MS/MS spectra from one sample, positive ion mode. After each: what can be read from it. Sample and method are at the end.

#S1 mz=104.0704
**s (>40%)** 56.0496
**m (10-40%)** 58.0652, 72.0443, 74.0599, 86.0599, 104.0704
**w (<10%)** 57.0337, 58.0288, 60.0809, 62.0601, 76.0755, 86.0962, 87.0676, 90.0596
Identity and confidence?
The ion is C4H10NO2+. Estimated probability 1.00. Retention time: 1034 s.
Peaks:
  104.0704 C4H10NO2+ precursor
  86.0599 C4H8NO+ (H2O lost)
  76.0755 C3H10NO+ (CO lost)
  74.0599 C3H8NO+ (CH2O lost)
  72.0443 C3H6NO+ (CH4O lost)
  60.0809 C3H10N+ (CO2 lost)
  58.0652 C3H8N+ (CH2O2 lost)
  57.0337 C3H5O+ (CH5NO lost)
  56.0496 C3H6N+ (CH4O2 lost)

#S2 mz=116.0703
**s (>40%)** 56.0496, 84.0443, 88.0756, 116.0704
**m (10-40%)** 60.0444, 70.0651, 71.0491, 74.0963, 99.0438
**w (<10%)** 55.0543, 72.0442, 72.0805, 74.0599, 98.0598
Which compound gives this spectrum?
The ion is C5H10NO2+. Estimated probability 1.00. Retention time: 1037 s.
Peaks:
  116.0704 C5H10NO2+ precursor
  99.0438 C5H7O2+ (NH3 lost)
  98.0598 C5H8NO+ (H2O lost)
  88.0756 C4H10NO+ (CO lost)
  84.0443 C4H6NO+ (CH4O lost)
  74.0599 C3H8NO+ (C2H2O lost)
  72.0805 C4H10N+ (CO2 lost)
  72.0442 C3H6NO+ (C2H4O lost)
  71.0491 C4H7O+ (CH3NO lost)
  70.0651 C4H8N+ (CH2O2 lost)
  60.0444 C2H6NO+ (C3H4O lost)
  56.0496 C3H6N+ (C2H4O2 lost)
  55.0543 C4H7+ (CH3NO2 lost)

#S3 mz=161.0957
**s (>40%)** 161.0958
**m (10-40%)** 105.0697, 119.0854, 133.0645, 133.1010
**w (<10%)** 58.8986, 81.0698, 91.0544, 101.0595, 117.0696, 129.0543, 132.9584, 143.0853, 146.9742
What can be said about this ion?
The ion is C11H13O+. Estimated probability 0.99. Retention time: 1037 s.
Peaks:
  161.0958 C11H13O+ precursor
  143.0853 C11H11+ (H2O lost)
  133.1010 C10H13+ (CO lost)
  133.0645 C9H9O+ (C2H4 lost)
  119.0854 C9H11+ (C2H2O lost)
  117.0696 C9H9+ (C2H4O lost)
  105.0697 C8H9+ (C3H4O lost)
  91.0544 C7H7+ (C4H6O lost)
  81.0698 C6H9+ (C5H4O lost)

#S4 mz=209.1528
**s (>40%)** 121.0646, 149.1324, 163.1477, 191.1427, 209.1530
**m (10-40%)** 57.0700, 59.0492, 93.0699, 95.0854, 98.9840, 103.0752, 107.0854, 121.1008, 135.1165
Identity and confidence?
The ion is C13H21O2+. Estimated probability 1.00. Retention time: 1042 s.
Peaks:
  209.1530 C13H21O2+ precursor
  191.1427 C13H19O+ (H2O lost)
  163.1477 C12H19+ (CH2O2 lost)
  149.1324 C11H17+ (C2H4O2 lost)
  135.1165 C10H15+ (C3H6O2 lost)
  121.1008 C9H13+ (C4H8O2 lost)
  121.0646 C8H9O+ (C5H12O lost)
  107.0854 C8H11+
  103.0752 C5H11O2+
  95.0854 C7H11+
  93.0699 C7H9+
  59.0492 C3H7O+
  57.0700 C4H9+

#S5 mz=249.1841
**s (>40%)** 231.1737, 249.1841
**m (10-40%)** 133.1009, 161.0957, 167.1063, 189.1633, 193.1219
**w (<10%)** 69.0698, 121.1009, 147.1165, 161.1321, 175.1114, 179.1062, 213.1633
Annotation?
Likely formula C16H24O2 ([M+H]+, ion C16H25O2+). Estimated probability 0.77. Retention time: 1043 s.
Peaks:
  249.1841 C16H25O2+ precursor
  231.1737 C16H23O+ (H2O lost)
  213.1633 C16H21+ (2 H2O lost)
  193.1219 C12H17O2+ (C4H8 lost)
  189.1633 C14H21+ (C2H4O2 lost)
  179.1062 C11H15O2+ (C5H10 lost)
  175.1114 C12H15O+ (C4H10O lost)
  167.1063 C10H15O2+ (C6H10 lost)
  161.1321 C12H17+ (C4H8O2 lost)
  161.0957 C11H13O+ (C5H12O lost)
  147.1165 C11H15+
  133.1009 C10H13+
  121.1009 C9H13+
  69.0698 C5H9+

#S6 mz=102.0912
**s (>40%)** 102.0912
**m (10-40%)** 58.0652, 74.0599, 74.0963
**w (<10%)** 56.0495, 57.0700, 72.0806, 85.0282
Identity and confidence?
The ion is C5H12NO+. Estimated probability 1.00. Retention time: 1043 s.
Peaks:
  102.0912 C5H12NO+ precursor
  74.0963 C4H12N+ (CO lost)
  74.0599 C3H8NO+ (C2H4 lost)
  72.0806 C4H10N+ (CH2O lost)
  58.0652 C3H8N+ (C2H4O lost)
  57.0700 C4H9+ (CH3NO lost)
  56.0495 C3H6N+ (C2H6O lost)

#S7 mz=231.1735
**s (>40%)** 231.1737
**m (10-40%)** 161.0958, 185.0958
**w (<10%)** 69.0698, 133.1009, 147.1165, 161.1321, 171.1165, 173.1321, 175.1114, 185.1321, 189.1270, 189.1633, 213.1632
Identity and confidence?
The ion is C16H23O+. Estimated probability 0.99. Retention time: 1044 s.
Peaks:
  231.1737 C16H23O+ precursor
  213.1632 C16H21+ (H2O lost)
  189.1633 C14H21+ (C2H2O lost)
  189.1270 C13H17O+ (C3H6 lost)
  185.1321 C14H17+ (C2H6O lost)
  175.1114 C12H15O+ (C4H8 lost)
  173.1321 C13H17+ (C3H6O lost)
  171.1165 C13H15+ (C3H8O lost)
  161.1321 C12H17+ (C4H6O lost)
  161.0958 C11H13O+ (C5H10 lost)
  147.1165 C11H15+ (C5H8O lost)
  133.1009 C10H13+ (C6H10O lost)
  69.0698 C5H9+

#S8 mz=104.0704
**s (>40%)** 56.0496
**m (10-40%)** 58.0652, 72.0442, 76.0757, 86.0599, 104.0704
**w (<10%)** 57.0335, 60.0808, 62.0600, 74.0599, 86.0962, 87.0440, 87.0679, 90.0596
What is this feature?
The ion is C4H10NO2+. Estimated probability 1.00. Retention time: 1046 s.
Peaks:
  104.0704 C4H10NO2+ precursor
  86.0599 C4H8NO+ (H2O lost)
  76.0757 C3H10NO+ (CO lost)
  74.0599 C3H8NO+ (CH2O lost)
  72.0442 C3H6NO+ (CH4O lost)
  60.0808 C3H10N+ (CO2 lost)
  58.0652 C3H8N+ (CH2O2 lost)
  57.0335 C3H5O+ (CH5NO lost)
  56.0496 C3H6N+ (CH4O2 lost)

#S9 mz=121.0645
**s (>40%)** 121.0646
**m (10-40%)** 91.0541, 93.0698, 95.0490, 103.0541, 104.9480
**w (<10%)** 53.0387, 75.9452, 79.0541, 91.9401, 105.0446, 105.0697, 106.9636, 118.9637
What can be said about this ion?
The ion is C8H9O+. Estimated probability 1.00. Retention time: 1047 s.
Peaks:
  121.0646 C8H9O+ precursor
  103.0541 C8H7+ (H2O lost)
  95.0490 C6H7O+ (C2H2 lost)
  93.0698 C7H9+ (CO lost)
  91.0541 C7H7+ (CH2O lost)
  79.0541 C6H7+ (C2H2O lost)
  53.0387 C4H5+ (C4H4O lost)

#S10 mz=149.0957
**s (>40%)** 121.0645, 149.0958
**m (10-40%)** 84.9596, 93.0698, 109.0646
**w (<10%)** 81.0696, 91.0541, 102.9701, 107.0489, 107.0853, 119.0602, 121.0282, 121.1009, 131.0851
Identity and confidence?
The ion is C10H13O+. Estimated probability 1.00. Retention time: 1048 s.
Peaks:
  149.0958 C10H13O+ precursor
  131.0851 C10H11+ (H2O lost)
  121.1009 C9H13+ (CO lost)
  121.0645 C8H9O+ (C2H4 lost)
  109.0646 C7H9O+ (C3H4 lost)
  107.0853 C8H11+ (C2H2O lost)
  107.0489 C7H7O+ (C3H6 lost)
  93.0698 C7H9+ (C3H4O lost)
  91.0541 C7H7+ (C3H6O lost)

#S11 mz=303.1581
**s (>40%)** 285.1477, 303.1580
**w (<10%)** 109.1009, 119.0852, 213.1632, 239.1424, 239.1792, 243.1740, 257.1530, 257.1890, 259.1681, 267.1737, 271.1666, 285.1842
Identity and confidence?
The ion is C18H23O4+. Estimated probability 0.99. Retention time: 1048 s.
Peaks:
  303.1580 C18H23O4+ precursor
  285.1477 C18H21O3+ (H2O lost)
  257.1530 C17H21O2+ (CH2O2 lost)

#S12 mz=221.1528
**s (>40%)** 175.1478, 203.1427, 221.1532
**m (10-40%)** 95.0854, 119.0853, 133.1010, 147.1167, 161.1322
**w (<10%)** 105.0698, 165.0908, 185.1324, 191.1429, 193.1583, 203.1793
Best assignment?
The ion is C14H21O2+. Estimated probability 1.00. Retention time: 1054 s.
Peaks:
  221.1532 C14H21O2+ precursor
  203.1427 C14H19O+ (H2O lost)
  193.1583 C13H21O+ (CO lost)
  191.1429 C13H19O+ (CH2O lost)
  185.1324 C14H17+ (2 H2O lost)
  175.1478 C13H19+ (CH2O2 lost)
  165.0908 C10H13O2+ (C4H8 lost)
  161.1322 C12H17+ (C2H4O2 lost)
  147.1167 C11H15+ (C3H6O2 lost)
  133.1010 C10H13+ (C4H8O2 lost)
  119.0853 C9H11+
  105.0698 C8H9+
  95.0854 C7H11+

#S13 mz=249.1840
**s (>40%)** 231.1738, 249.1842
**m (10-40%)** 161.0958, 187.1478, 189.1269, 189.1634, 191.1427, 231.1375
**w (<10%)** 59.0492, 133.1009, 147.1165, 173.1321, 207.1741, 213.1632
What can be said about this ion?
Likely formula C16H24O2 ([M+H]+, ion C16H25O2+). Estimated probability 0.79. Retention time: 1054 s.
Peaks:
  249.1842 C16H25O2+ precursor
  231.1738 C16H23O+ (H2O lost)
  213.1632 C16H21+ (2 H2O lost)
  207.1741 C14H23O+ (C2H2O lost)
  191.1427 C13H19O+ (C3H6O lost)
  189.1634 C14H21+ (C2H4O2 lost)
  189.1269 C13H17O+ (C3H8O lost)
  187.1478 C14H19+ (C2H6O2 lost)
  173.1321 C13H17+ (C3H8O2 lost)
  161.0958 C11H13O+ (C5H12O lost)
  147.1165 C11H15+
  133.1009 C10H13+
  59.0492 C3H7O+

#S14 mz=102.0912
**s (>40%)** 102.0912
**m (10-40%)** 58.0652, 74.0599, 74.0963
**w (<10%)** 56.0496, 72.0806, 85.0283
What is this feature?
The ion is C5H12NO+. Estimated probability 1.00. Retention time: 1054 s.
Peaks:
  102.0912 C5H12NO+ precursor
  74.0963 C4H12N+ (CO lost)
  74.0599 C3H8NO+ (C2H4 lost)
  72.0806 C4H10N+ (CH2O lost)
  58.0652 C3H8N+ (C2H4O lost)
  56.0496 C3H6N+ (C2H6O lost)

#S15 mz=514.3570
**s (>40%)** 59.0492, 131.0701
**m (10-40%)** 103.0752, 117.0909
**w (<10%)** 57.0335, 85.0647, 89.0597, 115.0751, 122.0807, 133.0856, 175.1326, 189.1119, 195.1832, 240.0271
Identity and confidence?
Likely formula C24H48O10 ([M+NH4]+, ion C24H52NO10+). Estimated probability 0.98. Retention time: 1054 s.
Possible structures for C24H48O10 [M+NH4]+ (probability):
  16% CC(O)COC(C)COC(C)COC(C)COC(C)COC(C)COC(C)COC(C)C(=O)O (in silico)
  8% CC(O)COC(C)COC(C)COC(C)C(=O)OC(C)COC(C)COC(C)COC(C)CO
  4% CC(O)COC(C)COC(C)COC(C)COC(C)COC(C)COC(C)COCCC(=O)O
  72% none of these
Peaks:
  175.1326 C9H19O3+
  131.0701 C6H11O3+
  117.0909 C6H13O2+
  103.0752 C5H11O2+
  89.0597 C4H9O2+
  59.0492 C3H7O+

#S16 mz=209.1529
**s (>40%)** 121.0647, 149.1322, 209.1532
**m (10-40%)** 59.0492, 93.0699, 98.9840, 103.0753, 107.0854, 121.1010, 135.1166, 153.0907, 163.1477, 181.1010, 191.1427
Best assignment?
The ion is C13H21O2+. Estimated probability 1.00. Retention time: 1055 s.
Peaks:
  209.1532 C13H21O2+ precursor
  191.1427 C13H19O+ (H2O lost)
  163.1477 C12H19+ (CH2O2 lost)
  153.0907 C9H13O2+ (C4H8 lost)
  149.1322 C11H17+ (C2H4O2 lost)
  135.1166 C10H15+ (C3H6O2 lost)
  121.1010 C9H13+ (C4H8O2 lost)
  121.0647 C8H9O+ (C5H12O lost)
  107.0854 C8H11+
  103.0753 C5H11O2+
  93.0699 C7H9+
  59.0492 C3H7O+

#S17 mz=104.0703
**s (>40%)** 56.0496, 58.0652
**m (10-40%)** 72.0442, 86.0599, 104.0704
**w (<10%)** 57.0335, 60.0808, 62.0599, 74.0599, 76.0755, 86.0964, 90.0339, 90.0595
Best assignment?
The ion is C4H10NO2+. Estimated probability 1.00. Retention time: 1057 s.
Peaks:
  104.0704 C4H10NO2+ precursor
  86.0599 C4H8NO+ (H2O lost)
  76.0755 C3H10NO+ (CO lost)
  74.0599 C3H8NO+ (CH2O lost)
  72.0442 C3H6NO+ (CH4O lost)
  60.0808 C3H10N+ (CO2 lost)
  58.0652 C3H8N+ (CH2O2 lost)
  57.0335 C3H5O+ (CH5NO lost)
  56.0496 C3H6N+ (CH4O2 lost)

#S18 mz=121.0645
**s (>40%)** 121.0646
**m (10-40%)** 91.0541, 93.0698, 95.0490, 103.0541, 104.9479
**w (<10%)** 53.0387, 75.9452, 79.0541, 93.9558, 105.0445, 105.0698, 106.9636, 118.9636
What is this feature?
The ion is C8H9O+. Estimated probability 1.00. Retention time: 1058 s.
Peaks:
  121.0646 C8H9O+ precursor
  103.0541 C8H7+ (H2O lost)
  95.0490 C6H7O+ (C2H2 lost)
  93.0698 C7H9+ (CO lost)
  91.0541 C7H7+ (CH2O lost)
  79.0541 C6H7+ (C2H2O lost)
  53.0387 C4H5+ (C4H4O lost)

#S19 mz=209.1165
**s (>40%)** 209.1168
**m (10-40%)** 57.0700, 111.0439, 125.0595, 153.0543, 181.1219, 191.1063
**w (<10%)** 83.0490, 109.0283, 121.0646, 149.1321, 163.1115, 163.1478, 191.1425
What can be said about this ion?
The ion is C12H17O3+. Estimated probability 1.00. Retention time: 1058 s.
Peaks:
  209.1168 C12H17O3+ precursor
  191.1063 C12H15O2+ (H2O lost)
  181.1219 C11H17O2+ (CO lost)
  163.1115 C11H15O+ (CH2O2 lost)
  153.0543 C8H9O3+ (C4H8 lost)
  125.0595 C7H9O2+ (C5H8O lost)
  121.0646 C8H9O+ (C4H8O2 lost)
  111.0439 C6H7O2+ (C6H10O lost)
  109.0283 C6H5O2+
  83.0490 C5H7O+
  57.0700 C4H9+

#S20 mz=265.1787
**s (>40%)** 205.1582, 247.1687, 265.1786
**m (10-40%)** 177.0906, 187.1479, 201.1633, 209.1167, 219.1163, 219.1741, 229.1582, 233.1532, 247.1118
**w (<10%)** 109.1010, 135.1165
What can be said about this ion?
The ion is C16H25O3+. Estimated probability 0.99. Retention time: 1062 s.
Peaks:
  265.1786 C16H25O3+ precursor
  247.1687 C16H23O2+ (H2O lost)
  233.1532 C15H21O2+ (CH4O lost)
  229.1582 C16H21O+ (2 H2O lost)
  219.1741 C15H23O+ (CH2O2 lost)
  209.1167 C12H17O3+ (C4H8 lost)
  205.1582 C14H21O+ (C2H4O2 lost)
  201.1633 C15H21+ (CH2O2 + H2O lost)
  187.1479 C14H19+ (C2H6O3 lost)
  177.0906 C11H13O2+ (C5H12O lost)
  135.1165 C10H15+
  109.1010 C8H13+

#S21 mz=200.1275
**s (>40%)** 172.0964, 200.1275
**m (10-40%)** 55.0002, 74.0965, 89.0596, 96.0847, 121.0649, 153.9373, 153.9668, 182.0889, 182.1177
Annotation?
The ion is C10H18NO3+. Estimated probability 0.93. Retention time: 1063 s.
Peaks:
  200.1275 C10H18NO3+ precursor
  182.1177 C10H16NO2+ (H2O lost)
  172.0964 C8H14NO3+ (C2H4 lost)
  121.0649 C8H9O+ (C2H9NO2 lost)
  89.0596 C4H9O2+
  74.0965 C4H12N+

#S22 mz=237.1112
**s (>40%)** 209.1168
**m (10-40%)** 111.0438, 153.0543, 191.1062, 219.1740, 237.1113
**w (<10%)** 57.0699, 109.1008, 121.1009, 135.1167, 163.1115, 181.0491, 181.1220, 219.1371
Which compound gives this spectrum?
The ion is C13H17O4+. Estimated probability 0.99. Retention time: 1064 s.
Possible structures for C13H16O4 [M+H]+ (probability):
  11% CC1(C)CC(=O)C2=C(C1)OC1OC(=O)CC21C
  6% CC1(C)CC(=O)C2=C(C1)OC1(CCC(=O)O1)C2
  83% none of these
Peaks:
  237.1113 C13H17O4+ precursor
  209.1168 C12H17O3+ (CO lost)
  191.1062 C12H15O2+ (CH2O2 lost)
  181.1220 C11H17O2+ (C2O2 lost)
  181.0491 C9H9O4+ (C4H8 lost)
  163.1115 C11H15O+ (C2H2O3 lost)
  153.0543 C8H9O3+ (C5H8O lost)
  135.1167 C10H15+
  121.1009 C9H13+
  111.0438 C6H7O2+
  109.1008 C8H13+
  57.0699 C4H9+

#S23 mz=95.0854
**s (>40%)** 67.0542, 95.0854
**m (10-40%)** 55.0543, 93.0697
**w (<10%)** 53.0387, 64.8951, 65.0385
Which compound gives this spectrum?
The ion is C7H11+. Estimated probability 1.00. Retention time: 1065 s.
Peaks:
  95.0854 C7H11+ precursor
  67.0542 C5H7+ (C2H4 lost)
  65.0385 C5H5+ (C2H6 lost)
  55.0543 C4H7+ (C3H4 lost)
  53.0387 C4H5+ (C3H6 lost)

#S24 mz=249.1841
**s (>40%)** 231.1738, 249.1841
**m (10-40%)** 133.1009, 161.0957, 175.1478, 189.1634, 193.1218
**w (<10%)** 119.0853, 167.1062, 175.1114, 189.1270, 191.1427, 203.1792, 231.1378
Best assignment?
Likely formula C16H24O2 ([M+H]+, ion C16H25O2+). Estimated probability 0.79. Retention time: 1065 s.
Peaks:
  249.1841 C16H25O2+ precursor
  231.1738 C16H23O+ (H2O lost)
  203.1792 C15H23+ (CH2O2 lost)
  193.1218 C12H17O2+ (C4H8 lost)
  191.1427 C13H19O+ (C3H6O lost)
  189.1634 C14H21+ (C2H4O2 lost)
  189.1270 C13H17O+ (C3H8O lost)
  175.1478 C13H19+ (C3H6O2 lost)
  175.1114 C12H15O+ (C4H10O lost)
  167.1062 C10H15O2+ (C6H10 lost)
  161.0957 C11H13O+ (C5H12O lost)
  133.1009 C10H13+
  119.0853 C9H11+

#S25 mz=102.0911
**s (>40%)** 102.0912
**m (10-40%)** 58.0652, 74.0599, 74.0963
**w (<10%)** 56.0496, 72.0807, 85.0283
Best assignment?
The ion is C5H12NO+. Estimated probability 1.00. Retention time: 1065 s.
Peaks:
  102.0912 C5H12NO+ precursor
  74.0963 C4H12N+ (CO lost)
  74.0599 C3H8NO+ (C2H4 lost)
  72.0807 C4H10N+ (CH2O lost)
  58.0652 C3H8N+ (C2H4O lost)
  56.0496 C3H6N+ (C2H6O lost)

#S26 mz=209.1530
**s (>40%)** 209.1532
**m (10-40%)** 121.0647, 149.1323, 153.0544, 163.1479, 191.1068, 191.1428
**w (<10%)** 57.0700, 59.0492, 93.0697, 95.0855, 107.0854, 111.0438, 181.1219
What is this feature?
The ion is C13H21O2+. Estimated probability 1.00. Retention time: 1066 s.
Peaks:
  209.1532 C13H21O2+ precursor
  191.1428 C13H19O+ (H2O lost)
  181.1219 C11H17O2+ (C2H4 lost)
  163.1479 C12H19+ (CH2O2 lost)
  149.1323 C11H17+ (C2H4O2 lost)
  121.0647 C8H9O+ (C5H12O lost)
  111.0438 C6H7O2+ (C7H14 lost)
  107.0854 C8H11+
  95.0855 C7H11+
  93.0697 C7H9+
  59.0492 C3H7O+
  57.0700 C4H9+

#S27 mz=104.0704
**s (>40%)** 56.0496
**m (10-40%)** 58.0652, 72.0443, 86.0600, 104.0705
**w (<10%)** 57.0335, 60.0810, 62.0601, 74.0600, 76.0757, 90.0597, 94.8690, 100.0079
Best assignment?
The ion is C4H10NO2+. Estimated probability 1.00. Retention time: 1068 s.
Peaks:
  104.0705 C4H10NO2+ precursor
  86.0600 C4H8NO+ (H2O lost)
  76.0757 C3H10NO+ (CO lost)
  74.0600 C3H8NO+ (CH2O lost)
  72.0443 C3H6NO+ (CH4O lost)
  62.0601 C2H8NO+ (C2H2O lost)
  60.0810 C3H10N+ (CO2 lost)
  58.0652 C3H8N+ (CH2O2 lost)
  57.0335 C3H5O+ (CH5NO lost)
  56.0496 C3H6N+ (CH4O2 lost)

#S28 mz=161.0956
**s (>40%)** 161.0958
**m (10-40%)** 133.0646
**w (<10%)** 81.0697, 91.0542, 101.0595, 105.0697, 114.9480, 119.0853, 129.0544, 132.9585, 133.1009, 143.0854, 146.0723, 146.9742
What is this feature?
The ion is C11H13O+. Estimated probability 1.00. Retention time: 1068 s.
Peaks:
  161.0958 C11H13O+ precursor
  146.0723 C10H10O+•
  143.0854 C11H11+ (H2O lost)
  133.1009 C10H13+ (CO lost)
  133.0646 C9H9O+ (C2H4 lost)
  119.0853 C9H11+ (C2H2O lost)
  105.0697 C8H9+ (C3H4O lost)
  91.0542 C7H7+ (C4H6O lost)
  81.0697 C6H9+ (C5H4O lost)

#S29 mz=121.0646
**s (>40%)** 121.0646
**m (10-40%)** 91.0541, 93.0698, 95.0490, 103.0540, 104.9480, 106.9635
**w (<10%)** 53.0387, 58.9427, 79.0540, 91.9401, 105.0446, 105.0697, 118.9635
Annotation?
The ion is C8H9O+. Estimated probability 1.00. Retention time: 1069 s.
Peaks:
  121.0646 C8H9O+ precursor
  103.0540 C8H7+ (H2O lost)
  95.0490 C6H7O+ (C2H2 lost)
  93.0698 C7H9+ (CO lost)
  91.0541 C7H7+ (CH2O lost)
  79.0540 C6H7+ (C2H2O lost)
  53.0387 C4H5+ (C4H4O lost)

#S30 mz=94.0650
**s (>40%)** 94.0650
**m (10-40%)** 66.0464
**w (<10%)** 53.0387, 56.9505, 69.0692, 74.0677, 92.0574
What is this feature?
The ion is C6H8N+. Class: Benzene and substituted derivatives. Estimated probability 1.00. Retention time: 1069 s.
Peaks:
  94.0650 C6H8N+ precursor
  53.0387 C4H5+ (C2H3N lost)

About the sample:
Mass spectrometer: Q Exactive HF
Preparation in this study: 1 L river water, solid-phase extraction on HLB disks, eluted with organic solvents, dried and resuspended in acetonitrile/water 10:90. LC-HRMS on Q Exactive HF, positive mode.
Setting: river, Luxembourg monitoring
Extract: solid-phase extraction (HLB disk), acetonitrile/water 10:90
Method: LC-HRMS Q Exactive HF, positive mode
Material: river surface water
Dataset: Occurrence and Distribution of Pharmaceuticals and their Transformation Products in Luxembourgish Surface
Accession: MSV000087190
